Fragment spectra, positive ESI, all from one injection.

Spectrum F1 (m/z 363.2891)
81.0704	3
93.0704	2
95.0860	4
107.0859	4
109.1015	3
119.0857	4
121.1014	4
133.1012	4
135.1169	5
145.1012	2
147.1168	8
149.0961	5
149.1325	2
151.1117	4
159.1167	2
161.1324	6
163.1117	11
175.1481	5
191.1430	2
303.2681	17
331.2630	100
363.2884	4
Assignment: Ion formula C23H39O3+; adduct and structure open. Elutes at 677 s.
Assigned peaks: 119.0857 C9H11+; 133.1012 C10H13+; 135.1169 C10H15+; 147.1168 C11H15+; 149.0961 C10H13O+; 151.1117 C10H15O+; 161.1324 C12H17+; 163.1117 C11H15O+; 175.1481 C13H19+ loss of C10H20O3; 303.2681 C21H35O+ loss of C2H4O2; 331.2630 C22H35O2+ loss of CH4O; 363.2884 precursor

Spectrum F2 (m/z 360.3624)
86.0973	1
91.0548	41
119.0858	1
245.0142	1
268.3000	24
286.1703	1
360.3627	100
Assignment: Ion formula C25H46N+; adduct and structure open. Elutes at 696 s.
Assigned peaks: 91.0548 C7H7+; 268.3000 C18H38N+ loss of C7H8; 360.3627 precursor

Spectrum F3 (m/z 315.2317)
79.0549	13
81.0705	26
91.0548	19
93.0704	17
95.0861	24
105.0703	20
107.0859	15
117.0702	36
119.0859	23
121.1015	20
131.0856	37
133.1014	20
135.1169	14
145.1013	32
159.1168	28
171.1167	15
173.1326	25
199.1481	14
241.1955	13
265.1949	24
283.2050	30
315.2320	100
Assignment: Ion formula C21H31O2+; adduct and structure open. Elutes at 670 s.
Assigned peaks: 79.0549 C6H7+; 81.0705 C6H9+; 91.0548 C7H7+; 93.0704 C7H9+; 95.0861 C7H11+; 105.0703 C8H9+; 107.0859 C8H11+; 117.0702 C9H9+ loss of C12H22O2; 119.0859 C9H11+ loss of C12H20O2; 121.1015 C9H13+ loss of C12H18O2; 131.0856 C10H11+ loss of C11H20O2; 133.1014 C10H13+ loss of C11H18O2; 135.1169 C10H15+ loss of C11H16O2; 145.1013 C11H13+ loss of C10H18O2; 159.1168 C12H15+ loss of C9H16O2; 171.1167 C13H15+ loss of C8H16O2; 173.1326 C13H17+ loss of C8H14O2; 199.1481 C15H19+ loss of C6H12O2; 241.1955 C18H25+ loss of C3H6O2; 265.1949 C20H25+ loss of CH6O2; 283.2050 C20H27O+ loss of CH4O; 315.2320 precursor

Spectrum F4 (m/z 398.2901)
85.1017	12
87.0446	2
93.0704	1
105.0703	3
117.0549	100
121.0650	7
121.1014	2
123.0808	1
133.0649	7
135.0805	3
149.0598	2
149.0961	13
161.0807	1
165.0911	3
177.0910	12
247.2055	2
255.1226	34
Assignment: Ion formula C22H40NO5+; adduct and structure open. Likely class: Phenol ethers. Elutes at 657 s.
Assigned peaks: 85.1017 C6H13+; 117.0549 C5H9O3+; 121.0650 C8H9O+; 133.0649 C9H9O+; 149.0961 C10H13O+; 177.0910 C11H13O2+; 255.1226 C13H19O5+ loss of C9H21N

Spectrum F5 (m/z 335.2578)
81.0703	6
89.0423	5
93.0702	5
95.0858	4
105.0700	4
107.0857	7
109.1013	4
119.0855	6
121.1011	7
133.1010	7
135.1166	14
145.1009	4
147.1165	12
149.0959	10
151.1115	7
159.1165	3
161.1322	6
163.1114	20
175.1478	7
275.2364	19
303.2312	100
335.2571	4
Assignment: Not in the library, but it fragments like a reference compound (CC1=C(CCC(C)CC(=O)O)C2(C)CCCC(C)(C)C2C(=O)C1) offset by +14.0157 = +CH2. Formula C21H34O3, [M+H]+. The link is tentative. Elutes at 657 s.
Assigned peaks: 81.0703 C6H9+; 93.0702 C7H9+; 95.0858 C7H11+; 105.0700 C8H9+; 107.0857 C8H11+; 109.1013 C8H13+; 119.0855 C9H11+; 121.1011 C9H13+; 133.1010 C10H13+; 135.1166 C10H15+; 145.1009 C11H13+ loss of C10H22O3; 147.1165 C11H15+ loss of C10H20O3; 149.0959 C10H13O+ loss of C11H22O2; 151.1115 C10H15O+ loss of C11H20O2; 159.1165 C12H15+ loss of C9H20O3; 161.1322 C12H17+ loss of C9H18O3; 163.1114 C11H15O+ loss of C10H20O2; 175.1478 C13H19+ loss of C8H16O3; 275.2364 C19H31O+ loss of C2H4O2; 303.2312 C20H31O2+ loss of CH4O; 335.2571 precursor

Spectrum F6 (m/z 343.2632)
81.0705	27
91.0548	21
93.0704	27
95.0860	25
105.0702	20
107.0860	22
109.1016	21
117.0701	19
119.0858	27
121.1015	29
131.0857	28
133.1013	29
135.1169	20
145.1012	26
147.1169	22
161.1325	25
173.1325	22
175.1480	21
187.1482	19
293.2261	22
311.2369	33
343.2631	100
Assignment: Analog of FA 22:6; mass difference +14.0157, +CH2. Ion C23H35O2+, neutral C23H34O2. Most simply one more CH2 (methylated form or homolog), position undetermined. Treat the relationship as a lead only. Elutes at 680 s.
Assigned peaks: 81.0705 C6H9+; 91.0548 C7H7+; 93.0704 C7H9+; 95.0860 C7H11+; 105.0702 C8H9+; 107.0860 C8H11+; 109.1016 C8H13+; 117.0701 C9H9+; 119.0858 C9H11+; 121.1015 C9H13+; 131.0857 C10H11+; 133.1013 C10H13+; 135.1169 C10H15+; 145.1012 C11H13+ loss of C12H22O2; 147.1169 C11H15+ loss of C12H20O2; 161.1325 C12H17+ loss of C11H18O2; 173.1325 C13H17+ loss of C10H18O2; 175.1480 C13H19+ loss of C10H16O2; 187.1482 C14H19+ loss of C9H16O2; 293.2261 C22H29+ loss of CH6O2; 311.2369 C22H31O+ loss of CH4O; 343.2631 precursor

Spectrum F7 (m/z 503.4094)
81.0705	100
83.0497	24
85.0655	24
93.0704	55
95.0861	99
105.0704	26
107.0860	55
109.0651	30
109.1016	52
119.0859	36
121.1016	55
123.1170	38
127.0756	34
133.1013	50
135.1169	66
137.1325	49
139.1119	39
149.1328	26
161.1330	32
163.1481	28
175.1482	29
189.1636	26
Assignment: Ion formula C32H55O4+; adduct and structure open. Elutes at 695 s.
Assigned peaks: 81.0705 C6H9+; 83.0497 C5H7O+; 85.0655 C5H9O+; 93.0704 C7H9+; 95.0861 C7H11+; 105.0704 C8H9+; 107.0860 C8H11+; 109.0651 C7H9O+; 109.1016 C8H13+; 119.0859 C9H11+; 121.1016 C9H13+; 123.1170 C9H15+; 127.0756 C7H11O2+; 133.1013 C10H13+; 135.1169 C10H15+; 137.1325 C10H17+; 139.1119 C9H15O+; 149.1328 C11H17+; 161.1330 C12H17+; 163.1481 C12H19+; 175.1482 C13H19+; 189.1636 C14H21+

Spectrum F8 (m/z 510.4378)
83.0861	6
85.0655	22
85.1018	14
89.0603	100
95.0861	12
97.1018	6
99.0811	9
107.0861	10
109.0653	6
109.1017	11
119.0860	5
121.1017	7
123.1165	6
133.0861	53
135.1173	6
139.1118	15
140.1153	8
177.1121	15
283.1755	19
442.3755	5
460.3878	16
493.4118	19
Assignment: Likely formula C27H56O7 ([M+NH4]+, ion C27H60NO7+). Likely class: Organooxygen compounds. Elutes at 690 s.
Assigned peaks: 83.0861 C6H11+; 85.0655 C5H9O+; 85.1018 C6H13+; 95.0861 C7H11+; 97.1018 C7H13+; 99.0811 C6H11O+; 107.0861 C8H11+; 109.0653 C7H9O+; 109.1017 C8H13+; 119.0860 C9H11+; 121.1017 C9H13+; 123.1165 C9H15+; 135.1173 C10H15+; 139.1118 C9H15O+; 283.1755 C12H27O7+; 493.4118 C27H57O7+ loss of NH3
Structure candidates for C27H56O7 [M+NH4]+, most likely first: CCCCCCCCCCCCCCCOCCOCCOCCOCCOCCOCCO (0.52); not listed (0.48)

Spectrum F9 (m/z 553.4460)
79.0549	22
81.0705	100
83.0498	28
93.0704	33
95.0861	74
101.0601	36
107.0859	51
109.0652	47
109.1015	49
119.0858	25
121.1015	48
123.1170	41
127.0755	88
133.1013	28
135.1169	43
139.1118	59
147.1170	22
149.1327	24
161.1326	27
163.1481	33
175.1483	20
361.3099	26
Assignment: Ion C33H61O6+; neutral C33H60O6, RDBE 4; structure open. Elutes at 658 s.
Assigned peaks: 79.0549 C6H7+; 81.0705 C6H9+; 83.0498 C5H7O+; 93.0704 C7H9+; 95.0861 C7H11+; 101.0601 C5H9O2+; 107.0859 C8H11+; 109.0652 C7H9O+; 109.1015 C8H13+; 119.0858 C9H11+; 121.1015 C9H13+; 123.1170 C9H15+; 127.0755 C7H11O2+; 133.1013 C10H13+; 135.1169 C10H15+; 139.1118 C9H15O+; 147.1170 C11H15+; 149.1327 C11H17+; 161.1326 C12H17+; 163.1481 C12H19+; 175.1483 C13H19+; 361.3099 C24H41O2+ loss of C9H20O4

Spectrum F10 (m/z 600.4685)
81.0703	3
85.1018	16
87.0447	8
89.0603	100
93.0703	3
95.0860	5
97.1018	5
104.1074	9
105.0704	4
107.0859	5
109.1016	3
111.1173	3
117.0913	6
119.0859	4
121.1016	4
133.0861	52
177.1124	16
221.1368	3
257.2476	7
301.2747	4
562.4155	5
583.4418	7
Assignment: Ion formula C30H66NO10+; adduct and structure open. Elutes at 647 s.
Assigned peaks: 85.1018 C6H13+; 87.0447 C4H7O2+; 89.0603 C4H9O2+; 95.0860 C7H11+; 97.1018 C7H13+; 107.0859 C8H11+; 117.0913 C6H13O2+; 133.0861 C6H13O3+; 177.1124 C8H17O4+; 257.2476 C16H33O2+; 583.4418 C30H63O10+ loss of NH3

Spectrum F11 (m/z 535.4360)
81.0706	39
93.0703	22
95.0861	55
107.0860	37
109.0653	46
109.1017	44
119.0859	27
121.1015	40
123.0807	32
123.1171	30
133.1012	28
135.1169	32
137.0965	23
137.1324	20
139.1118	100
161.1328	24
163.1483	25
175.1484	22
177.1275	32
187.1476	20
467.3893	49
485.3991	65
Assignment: Best ion formula, uncertain: C33H59O5+. Elutes at 678 s.
Assigned peaks: 81.0706 C6H9+; 93.0703 C7H9+; 95.0861 C7H11+; 107.0860 C8H11+; 109.0653 C7H9O+; 109.1017 C8H13+; 119.0859 C9H11+; 121.1015 C9H13+; 123.0807 C8H11O+; 123.1171 C9H15+; 133.1012 C10H13+; 135.1169 C10H15+; 137.0965 C9H13O+; 137.1324 C10H17+; 139.1118 C9H15O+; 161.1328 C12H17+; 163.1483 C12H19+; 175.1484 C13H19+; 177.1275 C12H17O+; 187.1476 C14H19+; 467.3893 C32H51O2+ loss of CH8O3; 485.3991 C32H53O3+ loss of CH6O2

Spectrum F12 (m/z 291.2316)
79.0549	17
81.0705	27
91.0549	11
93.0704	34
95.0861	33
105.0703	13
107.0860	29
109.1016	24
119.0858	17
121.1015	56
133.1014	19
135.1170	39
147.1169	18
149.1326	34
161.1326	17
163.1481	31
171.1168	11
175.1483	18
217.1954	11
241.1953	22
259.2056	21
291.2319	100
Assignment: Ion formula C19H31O2+; adduct and structure open. Elutes at 669 s.
Assigned peaks: 79.0549 C6H7+; 81.0705 C6H9+; 91.0549 C7H7+; 93.0704 C7H9+ loss of C12H22O2; 95.0861 C7H11+ loss of C12H20O2; 105.0703 C8H9+ loss of C11H22O2; 107.0860 C8H11+ loss of C11H20O2; 109.1016 C8H13+ loss of C11H18O2; 119.0858 C9H11+ loss of C10H20O2; 121.1015 C9H13+ loss of C10H18O2; 133.1014 C10H13+ loss of C9H18O2; 135.1170 C10H15+ loss of C9H16O2; 147.1169 C11H15+ loss of C8H16O2; 149.1326 C11H17+ loss of C8H14O2; 161.1326 C12H17+ loss of C7H14O2; 163.1481 C12H19+ loss of C7H12O2; 175.1483 C13H19+ loss of C6H12O2; 217.1954 C16H25+ loss of C3H6O2; 241.1953 C18H25+ loss of CH6O2; 259.2056 C18H27O+ loss of CH4O; 291.2319 precursor

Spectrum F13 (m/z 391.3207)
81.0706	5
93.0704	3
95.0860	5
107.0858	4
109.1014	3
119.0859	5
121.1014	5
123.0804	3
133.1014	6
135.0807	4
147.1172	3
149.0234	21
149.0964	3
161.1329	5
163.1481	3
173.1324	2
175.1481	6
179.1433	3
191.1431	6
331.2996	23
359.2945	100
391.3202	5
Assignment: Ion formula C25H43O3+; adduct and structure open. Elutes at 698 s.
Assigned peaks: 81.0706 C6H9+; 95.0860 C7H11+; 107.0858 C8H11+; 119.0859 C9H11+; 121.1014 C9H13+; 133.1014 C10H13+; 135.0807 C9H11O+; 161.1329 C12H17+; 175.1481 C13H19+; 191.1431 C13H19O+; 331.2996 C23H39O+ loss of C2H4O2; 359.2945 C24H39O2+ loss of CH4O; 391.3202 precursor

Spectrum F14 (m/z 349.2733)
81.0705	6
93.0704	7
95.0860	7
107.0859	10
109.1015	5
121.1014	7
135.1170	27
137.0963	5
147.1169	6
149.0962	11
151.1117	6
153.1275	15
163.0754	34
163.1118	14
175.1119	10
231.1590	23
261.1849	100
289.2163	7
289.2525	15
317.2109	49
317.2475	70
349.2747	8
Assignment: Ion formula C22H37O3+; adduct and structure open. Elutes at 668 s.
Assigned peaks: 81.0705 C6H9+; 93.0704 C7H9+; 95.0860 C7H11+; 107.0859 C8H11+; 109.1015 C8H13+; 121.1014 C9H13+; 135.1170 C10H15+; 137.0963 C9H13O+; 147.1169 C11H15+; 149.0962 C10H13O+; 151.1117 C10H15O+ loss of C12H22O2; 153.1275 C10H17O+ loss of C12H20O2; 163.0754 C10H11O2+ loss of C12H26O; 163.1118 C11H15O+ loss of C11H22O2; 175.1119 C12H15O+ loss of C10H22O2; 261.1849 C17H25O2+ loss of C5H12O; 289.2163 C19H29O2+ loss of C3H8O; 289.2525 C20H33O+ loss of C2H4O2; 317.2475 C21H33O2+ loss of CH4O; 349.2747 precursor

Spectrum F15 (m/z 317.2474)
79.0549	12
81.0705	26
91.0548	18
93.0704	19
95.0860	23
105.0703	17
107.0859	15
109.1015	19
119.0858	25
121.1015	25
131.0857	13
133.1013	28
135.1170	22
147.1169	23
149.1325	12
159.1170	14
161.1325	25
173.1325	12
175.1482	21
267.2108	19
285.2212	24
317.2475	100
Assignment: Ion formula C21H33O2+; adduct and structure open. Elutes at 677 s.
Assigned peaks: 79.0549 C6H7+; 81.0705 C6H9+; 91.0548 C7H7+; 93.0704 C7H9+; 95.0860 C7H11+; 105.0703 C8H9+; 107.0859 C8H11+; 109.1015 C8H13+; 119.0858 C9H11+ loss of C12H22O2; 121.1015 C9H13+ loss of C12H20O2; 131.0857 C10H11+ loss of C11H22O2; 133.1013 C10H13+ loss of C11H20O2; 135.1170 C10H15+ loss of C11H18O2; 147.1169 C11H15+ loss of C10H18O2; 149.1325 C11H17+ loss of C10H16O2; 159.1170 C12H15+ loss of C9H18O2; 161.1325 C12H17+ loss of C9H16O2; 173.1325 C13H17+ loss of C8H16O2; 175.1482 C13H19+ loss of C8H14O2; 267.2108 C20H27+ loss of CH6O2; 285.2212 C20H29O+ loss of CH4O; 317.2475 precursor

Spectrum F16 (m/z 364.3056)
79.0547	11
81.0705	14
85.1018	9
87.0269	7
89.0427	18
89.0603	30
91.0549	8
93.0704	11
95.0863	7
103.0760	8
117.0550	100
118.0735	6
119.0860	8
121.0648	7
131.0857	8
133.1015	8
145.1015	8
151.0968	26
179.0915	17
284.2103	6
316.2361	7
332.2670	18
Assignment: Likely formula C19H38O5 ([M+NH4]+, ion C19H42NO5+). Elutes at 673 s.
Assigned peaks: 79.0547 C6H7+; 81.0705 C6H9+; 85.1018 C6H13+; 91.0549 C7H7+; 93.0704 C7H9+; 95.0863 C7H11+; 103.0760 C5H11O2+; 117.0550 C5H9O3+; 119.0860 C9H11+; 121.0648 C8H9O+; 131.0857 C10H11+; 133.1015 C10H13+; 145.1015 C11H13+; 151.0968 C6H15O4+; 179.0915 C7H15O5+ loss of C12H27N

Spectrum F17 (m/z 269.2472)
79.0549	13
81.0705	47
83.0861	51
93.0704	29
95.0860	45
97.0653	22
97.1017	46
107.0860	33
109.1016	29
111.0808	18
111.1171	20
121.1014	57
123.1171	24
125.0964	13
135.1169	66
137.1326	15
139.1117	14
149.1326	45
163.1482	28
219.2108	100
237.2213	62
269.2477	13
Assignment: Ion formula C17H33O2+; adduct and structure open. Elutes at 694 s.
Assigned peaks: 79.0549 C6H7+ loss of C11H26O2; 81.0705 C6H9+ loss of C11H24O2; 83.0861 C6H11+ loss of C11H22O2; 93.0704 C7H9+ loss of C10H24O2; 95.0860 C7H11+ loss of C10H22O2; 97.0653 C6H9O+ loss of C11H24O; 97.1017 C7H13+ loss of C10H20O2; 107.0860 C8H11+ loss of C9H22O2; 109.1016 C8H13+ loss of C9H20O2; 111.0808 C7H11O+ loss of C10H22O; 111.1171 C8H15+ loss of C9H18O2; 121.1014 C9H13+ loss of C8H20O2; 123.1171 C9H15+ loss of C8H18O2; 125.0964 C8H13O+ loss of C9H20O; 135.1169 C10H15+ loss of C7H18O2; 137.1326 C10H17+ loss of C7H16O2; 139.1117 C9H15O+ loss of C8H18O; 219.2108 C16H27+ loss of CH6O2; 237.2213 C16H29O+ loss of CH4O; 269.2477 precursor
Structure candidates for C17H34O3 [M+H-H2O]+, most likely first: methyl 7-hydroxyhexadecanoate, CCCCCCCCCC(O)CCCCCC(=O)OC (0.07); methyl 10-hydroxyhexadecanoate, CCCCCCC(O)CCCCCCCCC(=O)OC (0.07); methyl 8-hydroxyhexadecanoate, CCCCCCCCC(O)CCCCCCC(=O)OC (0.06); methyl 6-hydroxyhexadecanoate, CCCCCCCCCCC(O)CCCCC(=O)OC (0.05); methyl 9-hydroxyhexadecanoate, CCCCCCCC(O)CCCCCCCC(=O)OC (0.03); not listed (0.72)

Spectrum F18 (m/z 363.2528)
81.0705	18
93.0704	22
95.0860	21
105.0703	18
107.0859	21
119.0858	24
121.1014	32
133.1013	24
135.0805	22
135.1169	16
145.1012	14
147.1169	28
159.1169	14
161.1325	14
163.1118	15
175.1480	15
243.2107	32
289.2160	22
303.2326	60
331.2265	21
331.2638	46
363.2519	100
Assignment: Ion formula C22H35O4+; adduct and structure open. Elutes at 644 s.
Assigned peaks: 81.0705 C6H9+; 93.0704 C7H9+; 95.0860 C7H11+; 105.0703 C8H9+; 107.0859 C8H11+; 119.0858 C9H11+; 121.1014 C9H13+; 133.1013 C10H13+; 135.0805 C9H11O+; 135.1169 C10H15+; 145.1012 C11H13+; 147.1169 C11H15+; 159.1169 C12H15+; 161.1325 C12H17+; 163.1118 C11H15O+; 175.1480 C13H19+ loss of C9H16O4; 243.2107 C18H27+ loss of C4H8O4; 289.2160 C19H29O2+ loss of C3H6O2; 303.2326 C20H31O2+ loss of C2H4O2; 331.2265 C21H31O3+ loss of CH4O; 363.2519 precursor

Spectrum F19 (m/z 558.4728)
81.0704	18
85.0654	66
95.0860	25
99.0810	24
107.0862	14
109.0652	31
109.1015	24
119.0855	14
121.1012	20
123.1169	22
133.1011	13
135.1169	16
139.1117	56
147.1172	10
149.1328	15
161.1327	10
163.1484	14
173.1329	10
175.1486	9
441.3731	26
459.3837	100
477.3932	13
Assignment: Best ion formula, uncertain: C32H64NO6+. This ion alone may not settle the call. Elutes at 693 s.
Assigned peaks: 81.0704 C6H9+; 85.0654 C5H9O+; 95.0860 C7H11+; 99.0810 C6H11O+; 107.0862 C8H11+; 109.0652 C7H9O+; 109.1015 C8H13+; 119.0855 C9H11+; 121.1012 C9H13+; 123.1169 C9H15+; 133.1011 C10H13+; 135.1169 C10H15+; 139.1117 C9H15O+; 147.1172 C11H15+; 149.1328 C11H17+; 161.1327 C12H17+; 163.1484 C12H19+; 173.1329 C13H17+; 175.1486 C13H19+; 441.3731 C30H49O2+ loss of C2H15NO4; 459.3837 C30H51O3+ loss of C2H13NO3; 477.3932 C30H53O4+ loss of C2H11NO2

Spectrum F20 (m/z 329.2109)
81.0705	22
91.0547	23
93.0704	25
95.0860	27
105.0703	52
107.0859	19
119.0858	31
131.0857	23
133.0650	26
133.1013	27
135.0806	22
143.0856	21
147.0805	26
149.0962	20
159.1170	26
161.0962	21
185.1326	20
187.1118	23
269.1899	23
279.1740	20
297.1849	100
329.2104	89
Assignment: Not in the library, but it fragments like 4-Androsten-11beta-ol-3,17-dione (CC12CC(O)C3C(CCC4=CC(=O)CCC43C)C1CCC2=O) offset by +26.0157 = +C2H2. Likely C21H28O3, observed as [M+H]+. The link is tentative. Elutes at 643 s.
Assigned peaks: 81.0705 C6H9+; 91.0547 C7H7+; 93.0704 C7H9+; 95.0860 C7H11+; 105.0703 C8H9+; 107.0859 C8H11+; 119.0858 C9H11+; 131.0857 C10H11+ loss of C11H18O3; 133.0650 C9H9O+ loss of C12H20O2; 133.1013 C10H13+ loss of C11H16O3; 135.0806 C9H11O+ loss of C12H18O2; 143.0856 C11H11+ loss of C10H18O3; 147.0805 C10H11O+ loss of C11H18O2; 149.0962 C10H13O+ loss of C11H16O2; 159.1170 C12H15+ loss of C9H14O3; 161.0962 C11H13O+ loss of C10H16O2; 185.1326 C14H17+ loss of C7H12O3; 187.1118 C13H15O+ loss of C8H14O2; 329.2104 precursor

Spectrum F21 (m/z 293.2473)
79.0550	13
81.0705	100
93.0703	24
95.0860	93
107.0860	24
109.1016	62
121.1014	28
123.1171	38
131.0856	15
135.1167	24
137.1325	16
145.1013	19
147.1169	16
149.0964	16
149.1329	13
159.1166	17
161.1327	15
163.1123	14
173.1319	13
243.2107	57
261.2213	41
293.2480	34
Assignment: Lipid FA 18:3 methyl ester (C19H32O2, [M+H]+), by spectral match. Double-bond position and branching are not determined. (fatty acid ester). Elutes at 683 s.
Assigned peaks: 79.0550 C6H7+; 81.0705 C6H9+; 93.0703 C7H9+; 95.0860 C7H11+ loss of C12H22O2; 107.0860 C8H11+ loss of C11H22O2; 109.1016 C8H13+ loss of C11H20O2; 121.1014 C9H13+ loss of C10H20O2; 123.1171 C9H15+ loss of C10H18O2; 131.0856 C10H11+ loss of C9H22O2; 135.1167 C10H15+ loss of C9H18O2; 137.1325 C10H17+ loss of C9H16O2; 145.1013 C11H13+ loss of C8H20O2; 147.1169 C11H15+ loss of C8H18O2; 149.0964 C10H13O+ loss of C9H20O; 149.1329 C11H17+ loss of C8H16O2; 159.1166 C12H15+ loss of C7H18O2; 161.1327 C12H17+ loss of C7H16O2; 163.1123 C11H15O+ loss of C8H18O; 243.2107 C18H27+ loss of CH6O2; 261.2213 C18H29O+ loss of CH4O; 293.2480 precursor

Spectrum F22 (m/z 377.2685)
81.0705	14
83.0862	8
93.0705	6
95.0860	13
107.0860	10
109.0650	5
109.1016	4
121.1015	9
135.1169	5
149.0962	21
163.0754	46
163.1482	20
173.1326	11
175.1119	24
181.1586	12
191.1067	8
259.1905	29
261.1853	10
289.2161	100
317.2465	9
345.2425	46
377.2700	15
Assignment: Ion formula C23H37O4+; adduct and structure open. Elutes at 684 s.
Assigned peaks: 81.0705 C6H9+; 83.0862 C6H11+; 93.0705 C7H9+; 95.0860 C7H11+; 107.0860 C8H11+; 109.0650 C7H9O+; 109.1016 C8H13+; 121.1015 C9H13+; 135.1169 C10H15+; 149.0962 C10H13O+; 163.0754 C10H11O2+; 163.1482 C12H19+; 173.1326 C13H17+; 175.1119 C12H15O+; 181.1586 C12H21O+ loss of C11H16O3; 191.1067 C12H15O2+ loss of C11H22O2; 259.1905 C14H27O4+ loss of C9H10; 261.1853 C17H25O2+ loss of C6H12O2; 289.2161 C19H29O2+ loss of C4H8O2; 345.2425 C22H33O3+ loss of CH4O; 377.2700 precursor

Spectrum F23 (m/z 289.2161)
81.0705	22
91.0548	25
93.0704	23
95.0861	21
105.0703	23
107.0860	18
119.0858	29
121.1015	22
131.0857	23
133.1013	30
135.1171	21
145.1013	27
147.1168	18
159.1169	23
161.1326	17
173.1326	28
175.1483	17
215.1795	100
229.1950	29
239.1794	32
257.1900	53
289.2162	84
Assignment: Ion formula C19H29O2+; adduct and structure open. Elutes at 666 s.
Assigned peaks: 81.0705 C6H9+; 91.0548 C7H7+ loss of C12H22O2; 93.0704 C7H9+ loss of C12H20O2; 95.0861 C7H11+ loss of C12H18O2; 105.0703 C8H9+ loss of C11H20O2; 107.0860 C8H11+ loss of C11H18O2; 119.0858 C9H11+ loss of C10H18O2; 121.1015 C9H13+ loss of C10H16O2; 131.0857 C10H11+ loss of C9H18O2; 133.1013 C10H13+ loss of C9H16O2; 135.1171 C10H15+ loss of C9H14O2; 145.1013 C11H13+ loss of C8H16O2; 147.1168 C11H15+ loss of C8H14O2; 159.1169 C12H15+ loss of C7H14O2; 161.1326 C12H17+ loss of C7H12O2; 173.1326 C13H17+ loss of C6H12O2; 175.1483 C13H19+ loss of C6H10O2; 215.1795 C16H23+ loss of C3H6O2; 229.1950 C17H25+ loss of C2H4O2; 239.1794 C18H23+ loss of CH6O2; 257.1900 C18H25O+ loss of CH4O; 289.2162 precursor

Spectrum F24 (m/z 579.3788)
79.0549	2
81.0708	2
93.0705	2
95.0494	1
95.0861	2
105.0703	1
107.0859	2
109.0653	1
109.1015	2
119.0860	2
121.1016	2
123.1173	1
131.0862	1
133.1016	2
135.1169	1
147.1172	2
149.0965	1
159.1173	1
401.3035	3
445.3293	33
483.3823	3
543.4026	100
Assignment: Unknown. Elutes at 660 s.

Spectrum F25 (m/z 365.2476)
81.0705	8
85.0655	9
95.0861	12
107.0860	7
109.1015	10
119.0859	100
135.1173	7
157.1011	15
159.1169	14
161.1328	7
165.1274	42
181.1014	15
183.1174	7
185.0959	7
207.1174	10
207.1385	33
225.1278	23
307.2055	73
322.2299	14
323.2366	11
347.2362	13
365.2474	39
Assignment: Ion formula C25H33O2+; adduct and structure open. Elutes at 698 s.
Assigned peaks: 81.0705 C6H9+; 85.0655 C5H9O+; 95.0861 C7H11+; 107.0860 C8H11+; 109.1015 C8H13+; 119.0859 C9H11+; 135.1173 C10H15+; 157.1011 C12H13+; 159.1169 C12H15+; 161.1328 C12H17+; 165.1274 C11H17O+; 181.1014 C14H13+ loss of C11H20O2; 183.1174 C14H15+ loss of C11H18O2; 185.0959 C13H13O+ loss of C12H20O; 207.1174 C16H15+ loss of C9H18O2; 207.1385 C13H19O2+ loss of C12H14; 225.1278 C16H17O+ loss of C9H16O; 307.2055 C22H27O+ loss of C3H6O; 322.2299 C23H30O+•; 323.2366 C23H31O+ loss of C2H2O; 347.2362 C25H31O+ loss of H2O; 365.2474 precursor

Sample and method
Source given for the study: Lingulodinium
Instrument: Q Exactive
Study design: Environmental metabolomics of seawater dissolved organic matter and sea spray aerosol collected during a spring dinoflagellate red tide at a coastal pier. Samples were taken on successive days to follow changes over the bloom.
This injection: method: positive mode; material: seawater dissolved organic matter (PPL extracted); setting: coastal pier, red tide bloom
Dataset: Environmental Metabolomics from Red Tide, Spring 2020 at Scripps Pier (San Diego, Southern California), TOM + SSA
